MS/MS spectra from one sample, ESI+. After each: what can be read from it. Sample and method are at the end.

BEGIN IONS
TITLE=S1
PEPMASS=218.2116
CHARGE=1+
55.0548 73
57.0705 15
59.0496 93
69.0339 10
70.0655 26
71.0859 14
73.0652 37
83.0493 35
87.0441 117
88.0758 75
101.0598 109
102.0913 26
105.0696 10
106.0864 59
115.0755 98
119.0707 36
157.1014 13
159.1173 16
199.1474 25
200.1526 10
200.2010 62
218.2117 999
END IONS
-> The ion is C12H28NO2+. Likely class: Fatty Acyls. Estimated probability 0.98. Retention time: 2.4 min.
Peak formulas, by exact mass: 218.2117: C12H28NO2+ precursor | 200.2010: C12H26NO+ (loss of H2O) | 115.0755: C6H11O2+ (loss of C6H17N) | 101.0598: C5H9O2+ (loss of C7H19N) | 87.0441: C4H7O2+ (loss of C8H21N) | 83.0493: C5H7O+ (loss of C7H21NO) | 73.0652: C4H9O+ (loss of C8H19NO) | 71.0859: C5H11+ (loss of C7H17NO2) | 69.0339: C4H5O+ (loss of C8H23NO) | 59.0496: C3H7O+ (loss of C9H21NO) | 57.0705: C4H9+ (loss of C8H19NO2) | 55.0548: C4H7+ (loss of C8H21NO2)

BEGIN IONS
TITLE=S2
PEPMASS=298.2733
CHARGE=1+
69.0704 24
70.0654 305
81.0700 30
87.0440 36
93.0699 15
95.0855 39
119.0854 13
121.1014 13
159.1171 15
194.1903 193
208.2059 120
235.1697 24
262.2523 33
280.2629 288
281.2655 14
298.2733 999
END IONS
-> Ion C18H36NO2+, likely [M+H]+ of C18H35NO2; structure open. Estimated probability 0.88. Retention time: 2.9 min.
Peak formulas, by exact mass: 298.2733: C18H36NO2+ precursor | 280.2629: C18H34NO+ (loss of H2O) | 262.2523: C18H32N+ (loss of 2 H2O) | 208.2059: C14H26N+ (loss of C4H10O2) | 194.1903: C13H24N+ (loss of C5H12O2) | 159.1171: C12H15+ (loss of C6H21NO2) | 121.1014: C9H13+ (loss of C9H23NO2) | 119.0854: C9H11+ (loss of C9H25NO2) | 95.0855: C7H11+ | 93.0699: C7H9+ | 87.0440: C4H7O2+ | 81.0700: C6H9+ | 70.0654: C4H8N+ | 69.0704: C5H9+
Chance of each structure for C18H35NO2 [M+H]+: CC(=O)C(C)CCCCCCCCC1CCC(O)C(C)N1 (0.15) | Lepadin D, CCCC(O)CCCCC1CCCC2NC(C)C(O)CC12 (0.11) | CCC(=O)CCCCCCCCCC1CCC(O)C(C)N1 (0.03) | other (0.71)

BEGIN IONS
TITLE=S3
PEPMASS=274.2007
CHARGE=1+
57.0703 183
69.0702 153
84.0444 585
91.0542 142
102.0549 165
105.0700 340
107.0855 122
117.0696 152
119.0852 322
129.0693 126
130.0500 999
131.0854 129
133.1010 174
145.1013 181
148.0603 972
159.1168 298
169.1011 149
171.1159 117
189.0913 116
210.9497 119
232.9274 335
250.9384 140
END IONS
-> Ion C14H28NO4+, likely [M+H]+ of C14H27NO4; structure open. Likely class: Carboxylic acids and derivatives. Estimated probability 0.97. Retention time: 2.8 min.
Peak formulas, by exact mass: 171.1159: C13H15+ (loss of CH13NO4) | 159.1168: C12H15+ (loss of C2H13NO4) | 148.0603: C5H10NO4+ (loss of C9H18) | 145.1013: C11H13+ (loss of C3H15NO4) | 133.1010: C10H13+ (loss of C4H15NO4) | 131.0854: C10H11+ (loss of C4H17NO4) | 130.0500: C5H8NO3+ (loss of C9H20O) | 129.0693: C10H9+ (loss of C4H19NO4) | 119.0852: C9H11+ (loss of C5H17NO4) | 117.0696: C9H9+ (loss of C5H19NO4) | 107.0855: C8H11+ (loss of C6H17NO4) | 105.0700: C8H9+ (loss of C6H19NO4) | 102.0549: C4H8NO2+ (loss of C10H20O2) | 91.0542: C7H7+ (loss of C7H21NO4) | 84.0444: C4H6NO+ (loss of C10H22O3) | 69.0702: C5H9+ | 57.0703: C4H9+

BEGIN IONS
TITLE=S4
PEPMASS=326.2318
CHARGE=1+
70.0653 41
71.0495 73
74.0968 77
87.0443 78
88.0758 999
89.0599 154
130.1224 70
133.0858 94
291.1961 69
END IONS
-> The ion is C18H32NO4+. Estimated probability 0.99. Retention time: 2.7 min.
Peak formulas, by exact mass: 291.1961: C18H27O3+ (loss of H2O + NH3) | 130.1224: C7H16NO+ (loss of C11H16O3) | 88.0758: C4H10NO+ | 87.0443: C4H7O2+ | 74.0968: C4H12N+ | 71.0495: C4H7O+ | 70.0653: C4H8N+

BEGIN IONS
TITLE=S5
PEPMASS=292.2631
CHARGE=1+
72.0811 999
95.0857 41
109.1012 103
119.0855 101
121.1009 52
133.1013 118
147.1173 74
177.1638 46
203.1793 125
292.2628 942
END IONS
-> The ion is C19H34NO+. Estimated probability 0.98. Retention time: 2.6 min.
Peak formulas, by exact mass: 292.2628: C19H34NO+ precursor | 203.1793: C15H23+ (loss of C4H11NO) | 177.1638: C13H21+ (loss of C6H13NO) | 147.1173: C11H15+ (loss of C8H19NO) | 133.1013: C10H13+ (loss of C9H21NO) | 121.1009: C9H13+ (loss of C10H21NO) | 119.0855: C9H11+ (loss of C10H23NO) | 109.1012: C8H13+ (loss of C11H21NO) | 95.0857: C7H11+ (loss of C12H23NO) | 72.0811: C4H10N+

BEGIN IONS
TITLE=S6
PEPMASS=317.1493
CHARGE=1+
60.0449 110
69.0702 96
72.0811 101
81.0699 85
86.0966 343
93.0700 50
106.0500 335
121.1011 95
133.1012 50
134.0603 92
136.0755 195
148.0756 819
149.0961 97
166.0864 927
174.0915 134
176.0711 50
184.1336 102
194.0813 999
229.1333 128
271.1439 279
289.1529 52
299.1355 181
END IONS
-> The ion is C17H21N2O4+. Estimated probability 0.99. Retention time: 2.5 min.
Peak formulas, by exact mass: 271.1439: C16H19N2O2+ (loss of CH2O2) | 229.1333: C14H17N2O+ (loss of C3H4O3) | 194.0813: C10H12NO3+ (loss of C7H9NO) | 176.0711: C10H10NO2+ (loss of C7H11NO2) | 174.0915: C11H12NO+ (loss of C6H9NO3) | 166.0864: C9H12NO2+ (loss of C8H9NO2) | 149.0961: C10H13O+ (loss of C7H8N2O3) | 148.0756: C9H10NO+ (loss of C8H11NO3) | 136.0755: C8H10NO+ (loss of C9H11NO3) | 134.0603: C8H8NO+ (loss of C9H13NO3) | 133.1012: C10H13+ (loss of C7H8N2O4) | 121.1011: C9H13+ (loss of C8H8N2O4) | 106.0500: C3H8NO3+ | 93.0700: C7H9+ | 86.0966: C5H12N+ | 81.0699: C6H9+ | 72.0811: C4H10N+ | 69.0702: C5H9+ | 60.0449: C2H6NO+

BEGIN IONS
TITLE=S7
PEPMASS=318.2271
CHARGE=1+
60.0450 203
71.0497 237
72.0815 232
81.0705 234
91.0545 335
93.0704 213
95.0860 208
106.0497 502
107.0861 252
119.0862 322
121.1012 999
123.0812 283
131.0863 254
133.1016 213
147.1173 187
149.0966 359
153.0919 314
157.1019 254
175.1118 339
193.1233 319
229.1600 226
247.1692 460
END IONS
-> The ion is C16H32NO5+. Estimated probability 0.95. Retention time: 2.6 min.
Peak formulas, by exact mass: 247.1692: C16H23O2+ (loss of H9NO3) | 157.1019: C12H13+ (loss of C4H19NO5) | 153.0919: C9H13O2+ (loss of C7H19NO3) | 149.0966: C10H13O+ (loss of C6H19NO4) | 147.1173: C11H15+ (loss of C5H17NO5) | 133.1016: C10H13+ (loss of C6H19NO5) | 131.0863: C10H11+ (loss of C6H21NO5) | 123.0812: C8H11O+ (loss of C8H21NO4) | 121.1012: C9H13+ (loss of C7H19NO5) | 119.0862: C9H11+ (loss of C7H21NO5) | 107.0861: C8H11+ | 95.0860: C7H11+ | 93.0704: C7H9+ | 91.0545: C7H7+ | 81.0705: C6H9+ | 71.0497: C4H7O+

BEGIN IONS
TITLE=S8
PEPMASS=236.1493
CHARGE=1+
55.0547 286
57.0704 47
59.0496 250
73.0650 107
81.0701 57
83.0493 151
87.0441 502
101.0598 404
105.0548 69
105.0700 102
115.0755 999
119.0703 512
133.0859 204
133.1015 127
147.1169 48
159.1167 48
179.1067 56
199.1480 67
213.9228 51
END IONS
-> Ion C10H22NO5+, likely [M+NH4]+ of C10H18O5; structure open. Estimated probability 0.96. Retention time: 2.4 min.
Peak formulas, by exact mass: 133.0859: C6H13O3+ (loss of C4H9NO2) | 119.0703: C5H11O3+ (loss of C5H11NO2) | 115.0755: C6H11O2+ (loss of C4H11NO3) | 105.0700: C8H9+ (loss of C2H13NO5) | 105.0548: C4H9O3+ (loss of C6H13NO2) | 101.0598: C5H9O2+ (loss of C5H13NO3) | 87.0441: C4H7O2+ (loss of C6H15NO3) | 83.0493: C5H7O+ (loss of C5H15NO4) | 81.0701: C6H9+ (loss of C4H13NO5) | 73.0650: C4H9O+ (loss of C6H13NO4) | 59.0496: C3H7O+ (loss of C7H15NO4) | 57.0704: C4H9+ (loss of C6H13NO5) | 55.0547: C4H7+ (loss of C6H15NO5)
Chance of each structure for C10H18O5 [M+NH4]+: methyl 3-(3-hydroxybutanoyloxy)pentanoate, CCC(CC(=O)OC)OC(=O)CC(C)O (0.09) | 3-(3-hydroxypentanoyloxy)pentanoic acid, CCC(O)CC(=O)OC(CC)CC(=O)O (0.08) | 3-(3-hydroxyhexanoyloxy)butanoic acid, CCCC(O)CC(=O)OC(C)CC(=O)O (0.03) | other (0.80)

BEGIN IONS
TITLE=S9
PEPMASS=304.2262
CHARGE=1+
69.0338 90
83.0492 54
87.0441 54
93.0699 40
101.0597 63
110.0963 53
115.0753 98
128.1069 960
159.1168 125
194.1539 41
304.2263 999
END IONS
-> The ion is C19H30NO2+. Estimated probability 0.94. Retention time: 2.9 min.
Peak formulas, by exact mass: 304.2263: C19H30NO2+ precursor | 194.1539: C12H20NO+ (loss of C7H10O) | 159.1168: C12H15+ (loss of C7H15NO2) | 128.1069: C7H14NO+ (loss of C12H16O) | 115.0753: C6H11O2+ (loss of C13H19N) | 110.0963: C7H12N+ (loss of C12H18O2) | 101.0597: C5H9O2+ | 93.0699: C7H9+ | 87.0441: C4H7O2+ | 83.0492: C5H7O+ | 69.0338: C4H5O+

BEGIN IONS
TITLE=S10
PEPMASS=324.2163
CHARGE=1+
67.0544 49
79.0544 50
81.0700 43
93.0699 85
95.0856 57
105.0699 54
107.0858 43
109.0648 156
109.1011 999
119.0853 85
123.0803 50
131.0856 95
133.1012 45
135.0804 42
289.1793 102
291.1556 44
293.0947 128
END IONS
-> Ion C18H30NO4+, likely [M+NH4]+ of C18H26O4; structure open. Estimated probability 0.98. Retention time: 2.9 min.
Peak formulas, by exact mass: 289.1793: C18H25O3+ (loss of H2O + NH3) | 135.0804: C9H11O+ (loss of C9H19NO3) | 133.1012: C10H13+ (loss of C8H17NO4) | 131.0856: C10H11+ (loss of C8H19NO4) | 123.0803: C8H11O+ | 119.0853: C9H11+ | 109.1011: C8H13+ | 109.0648: C7H9O+ | 107.0858: C8H11+ | 105.0699: C8H9+ | 95.0856: C7H11+ | 93.0699: C7H9+ | 81.0700: C6H9+ | 79.0544: C6H7+ | 67.0544: C5H7+

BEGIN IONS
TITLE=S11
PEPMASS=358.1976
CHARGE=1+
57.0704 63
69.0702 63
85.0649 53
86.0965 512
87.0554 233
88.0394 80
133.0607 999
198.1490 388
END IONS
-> Ion C16H28N3O6+, likely [M+H]+ of C16H27N3O6; structure open. Likely class: Carboxylic acids and derivatives. Estimated probability 0.93. Retention time: 2.7 min.
Peak formulas, by exact mass: 198.1490: C11H20NO2+ (loss of C5H8N2O4) | 133.0607: C4H9N2O3+ | 88.0394: C3H6NO2+ | 87.0554: C3H7N2O+ | 86.0965: C5H12N+ | 85.0649: C5H9O+ | 69.0702: C5H9+ | 57.0704: C4H9+

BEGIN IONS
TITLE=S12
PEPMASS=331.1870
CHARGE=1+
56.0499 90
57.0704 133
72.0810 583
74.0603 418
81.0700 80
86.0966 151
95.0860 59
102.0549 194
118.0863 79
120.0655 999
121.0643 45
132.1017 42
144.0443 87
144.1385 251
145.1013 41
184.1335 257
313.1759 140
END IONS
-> Ion C15H27N2O6+, likely [M+H]+ of C15H26N2O6; structure open. Estimated probability 0.95. Retention time: 2.7 min.
Peak formulas, by exact mass: 313.1759: C15H25N2O5+ (loss of H2O) | 184.1335: C10H18NO2+ (loss of C5H9NO4) | 145.1013: C11H13+ (loss of C4H14N2O6) | 144.1385: C8H18NO+ (loss of C7H9NO5) | 144.0443: C9H6NO+ (loss of C6H21NO5) | 132.1017: C6H14NO2+ (loss of C9H13NO4) | 121.0643: C8H9O+ | 120.0655: C4H10NO3+ | 118.0863: C5H12NO2+ | 102.0549: C4H8NO2+ | 95.0860: C7H11+ | 86.0966: C5H12N+ | 81.0700: C6H9+ | 74.0603: C3H8NO+ | 72.0810: C4H10N+ | 57.0704: C4H9+ | 56.0499: C3H6N+

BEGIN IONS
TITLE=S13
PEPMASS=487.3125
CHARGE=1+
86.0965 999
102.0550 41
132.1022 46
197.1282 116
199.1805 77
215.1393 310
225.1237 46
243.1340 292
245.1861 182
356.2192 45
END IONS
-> Ion C23H43N4O7+, likely [M+H]+ of C23H42N4O7; structure open. Estimated probability 0.98. Retention time: 2.3 min.
Peak formulas, by exact mass: 356.2192: C17H30N3O5+ (loss of C6H13NO2) | 245.1861: C12H25N2O3+ | 243.1340: C11H19N2O4+ | 225.1237: C11H17N2O3+ | 215.1393: C10H19N2O3+ | 199.1805: C11H23N2O+ | 197.1282: C10H17N2O2+ | 132.1022: C6H14NO2+ | 102.0550: C4H8NO2+ | 86.0965: C5H12N+

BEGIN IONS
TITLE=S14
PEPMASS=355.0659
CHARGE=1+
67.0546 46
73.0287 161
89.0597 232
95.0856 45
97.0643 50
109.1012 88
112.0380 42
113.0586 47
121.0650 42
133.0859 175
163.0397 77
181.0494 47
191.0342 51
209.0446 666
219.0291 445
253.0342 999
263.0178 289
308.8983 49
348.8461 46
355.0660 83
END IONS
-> Formula only (level 4): ion C15H15O10+; adduct uncertain. Retention time: 2.5 min.
Peak formulas, by exact mass: 355.0660: C15H15O10+ precursor | 263.0178: C12H7O7+ (loss of C3H8O3) | 253.0342: C11H9O7+ (loss of C4H6O3) | 219.0291: C11H7O5+ (loss of C4H8O5) | 209.0446: C10H9O5+ (loss of C5H6O5) | 191.0342: C10H7O4+ (loss of C5H8O6) | 181.0494: C9H9O4+ (loss of C6H6O6) | 163.0397: C9H7O3+ (loss of C6H8O7) | 121.0650: C8H9O+ | 97.0643: C6H9O+ | 95.0856: C7H11+ | 89.0597: C4H9O2+ | 73.0287: C3H5O2+ | 67.0546: C5H7+

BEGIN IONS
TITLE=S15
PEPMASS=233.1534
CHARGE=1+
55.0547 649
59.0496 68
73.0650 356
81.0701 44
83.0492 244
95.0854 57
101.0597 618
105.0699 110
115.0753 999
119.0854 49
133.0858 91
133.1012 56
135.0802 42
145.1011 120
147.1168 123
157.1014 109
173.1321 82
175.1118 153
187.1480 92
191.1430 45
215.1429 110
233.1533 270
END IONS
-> The ion is C15H21O2+. Estimated probability 1.00. Retention time: 2.7 min.
Peak formulas, by exact mass: 233.1533: C15H21O2+ precursor | 215.1429: C15H19O+ (loss of H2O) | 191.1430: C13H19O+ (loss of C2H2O) | 187.1480: C14H19+ (loss of CH2O2) | 175.1118: C12H15O+ (loss of C3H6O) | 173.1321: C13H17+ (loss of C2H4O2) | 157.1014: C12H13+ (loss of C3H8O2) | 147.1168: C11H15+ (loss of C4H6O2) | 145.1011: C11H13+ (loss of C4H8O2) | 135.0802: C9H11O+ (loss of C6H10O) | 133.1012: C10H13+ (loss of C5H8O2) | 119.0854: C9H11+ (loss of C6H10O2) | 115.0753: C6H11O2+ (loss of C9H10) | 105.0699: C8H9+ (loss of C7H12O2) | 101.0597: C5H9O2+ (loss of C10H12) | 95.0854: C7H11+ (loss of C8H10O2) | 83.0492: C5H7O+ (loss of C10H14O) | 81.0701: C6H9+ (loss of C9H12O2) | 73.0650: C4H9O+ (loss of C11H12O) | 59.0496: C3H7O+ (loss of C12H14O) | 55.0547: C4H7+ (loss of C11H14O2)

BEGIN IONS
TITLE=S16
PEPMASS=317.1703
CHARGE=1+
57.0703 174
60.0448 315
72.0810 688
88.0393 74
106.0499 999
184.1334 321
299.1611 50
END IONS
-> Ion C14H25N2O6+, likely [M+H]+ of C14H24N2O6; structure open. Likely class: Carboxylic acids and derivatives. Estimated probability 0.87. Retention time: 2.6 min.
Peak formulas, by exact mass: 299.1611: C14H23N2O5+ (loss of H2O) | 184.1334: C10H18NO2+ (loss of C4H7NO4) | 106.0499: C3H8NO3+ | 88.0393: C3H6NO2+ | 72.0810: C4H10N+ | 60.0448: C2H6NO+ | 57.0703: C4H9+

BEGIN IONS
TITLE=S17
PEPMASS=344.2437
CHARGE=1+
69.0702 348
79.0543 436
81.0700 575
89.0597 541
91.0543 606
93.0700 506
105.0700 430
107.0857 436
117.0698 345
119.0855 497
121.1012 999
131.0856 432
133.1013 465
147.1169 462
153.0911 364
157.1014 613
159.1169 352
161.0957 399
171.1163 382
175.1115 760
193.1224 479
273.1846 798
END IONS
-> Ion C18H34NO5+, likely [M+NH4]+ of C18H30O5; structure open. Estimated probability 0.92. Retention time: 2.8 min.
Peak formulas, by exact mass: 273.1846: C18H25O2+ (loss of H9NO3) | 175.1115: C12H15O+ (loss of C6H19NO4) | 171.1163: C13H15+ (loss of C5H19NO5) | 161.0957: C11H13O+ (loss of C7H21NO4) | 159.1169: C12H15+ (loss of C6H19NO5) | 157.1014: C12H13+ (loss of C6H21NO5) | 153.0911: C9H13O2+ (loss of C9H21NO3) | 147.1169: C11H15+ (loss of C7H19NO5) | 133.1013: C10H13+ | 131.0856: C10H11+ | 121.1012: C9H13+ | 119.0855: C9H11+ | 117.0698: C9H9+ | 107.0857: C8H11+ | 105.0700: C8H9+ | 93.0700: C7H9+ | 91.0543: C7H7+ | 81.0700: C6H9+ | 79.0543: C6H7+ | 69.0702: C5H9+

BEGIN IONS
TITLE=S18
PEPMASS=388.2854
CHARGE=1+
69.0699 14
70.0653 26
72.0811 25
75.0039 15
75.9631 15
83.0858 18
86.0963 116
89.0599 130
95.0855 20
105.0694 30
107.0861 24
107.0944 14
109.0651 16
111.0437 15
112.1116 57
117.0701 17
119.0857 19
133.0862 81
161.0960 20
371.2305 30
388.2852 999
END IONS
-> The ion is C24H38NO3+. Estimated probability 0.98. Retention time: 2.4 min.
Peak formulas, by exact mass: 388.2852: C24H38NO3+ precursor | 161.0960: C11H13O+ | 119.0857: C9H11+ | 117.0701: C9H9+ | 112.1116: C7H14N+ | 111.0437: C6H7O2+ | 109.0651: C7H9O+ | 107.0861: C8H11+ | 105.0694: C8H9+ | 95.0855: C7H11+ | 86.0963: C5H12N+ | 83.0858: C6H11+ | 72.0811: C4H10N+ | 70.0653: C4H8N+ | 69.0699: C5H9+

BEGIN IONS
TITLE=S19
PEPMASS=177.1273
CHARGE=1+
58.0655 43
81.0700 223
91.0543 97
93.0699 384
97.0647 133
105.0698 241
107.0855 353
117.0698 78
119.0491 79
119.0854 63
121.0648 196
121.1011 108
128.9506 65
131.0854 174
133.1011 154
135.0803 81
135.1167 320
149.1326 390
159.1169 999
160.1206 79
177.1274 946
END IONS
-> The ion is C12H17O+. Estimated probability 1.00. Retention time: 2.8 min.
Peak formulas, by exact mass: 177.1274: C12H17O+ precursor | 159.1169: C12H15+ (loss of H2O) | 149.1326: C11H17+ (loss of CO) | 135.1167: C10H15+ (loss of C2H2O) | 135.0803: C9H11O+ (loss of C3H6) | 133.1011: C10H13+ (loss of C2H4O) | 131.0854: C10H11+ (loss of C2H6O) | 121.1011: C9H13+ (loss of C3H4O) | 121.0648: C8H9O+ (loss of C4H8) | 119.0854: C9H11+ (loss of C3H6O) | 119.0491: C8H7O+ (loss of C4H10) | 117.0698: C9H9+ (loss of C3H8O) | 107.0855: C8H11+ (loss of C4H6O) | 105.0698: C8H9+ (loss of C4H8O) | 97.0647: C6H9O+ (loss of C6H8) | 93.0699: C7H9+ (loss of C5H8O) | 91.0543: C7H7+ (loss of C5H10O) | 81.0700: C6H9+ (loss of C6H8O)

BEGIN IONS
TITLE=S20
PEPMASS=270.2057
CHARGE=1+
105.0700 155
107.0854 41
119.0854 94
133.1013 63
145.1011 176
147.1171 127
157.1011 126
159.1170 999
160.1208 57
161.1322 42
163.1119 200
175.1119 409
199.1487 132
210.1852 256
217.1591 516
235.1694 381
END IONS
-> The ion is C15H28NO3+. Estimated probability 1.00. Retention time: 2.6 min.
Peak formulas, by exact mass: 235.1694: C15H23O2+ (loss of H2O + NH3) | 217.1591: C15H21O+ (loss of 2 H2O + NH3) | 210.1852: C13H24NO+ (loss of C2H4O2) | 199.1487: C15H19+ (loss of H9NO3) | 175.1119: C12H15O+ (loss of C3H13NO2) | 161.1322: C12H17+ (loss of C3H11NO3) | 159.1170: C12H15+ (loss of C3H13NO3) | 157.1011: C12H13+ (loss of C3H15NO3) | 147.1171: C11H15+ (loss of C4H13NO3) | 145.1011: C11H13+ (loss of C4H15NO3) | 133.1013: C10H13+ (loss of C5H15NO3) | 119.0854: C9H11+ (loss of C6H17NO3) | 107.0854: C8H11+ (loss of C7H17NO3) | 105.0700: C8H9+ (loss of C7H19NO3)

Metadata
Source given for the study: environmental samples
Instrument: Q Exactive
Study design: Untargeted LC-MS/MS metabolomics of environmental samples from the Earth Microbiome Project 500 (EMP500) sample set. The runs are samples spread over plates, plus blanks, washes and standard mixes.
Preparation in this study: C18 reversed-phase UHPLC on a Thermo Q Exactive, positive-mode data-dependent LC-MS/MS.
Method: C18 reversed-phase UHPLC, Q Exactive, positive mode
Title: EMP 500 Metabolomics
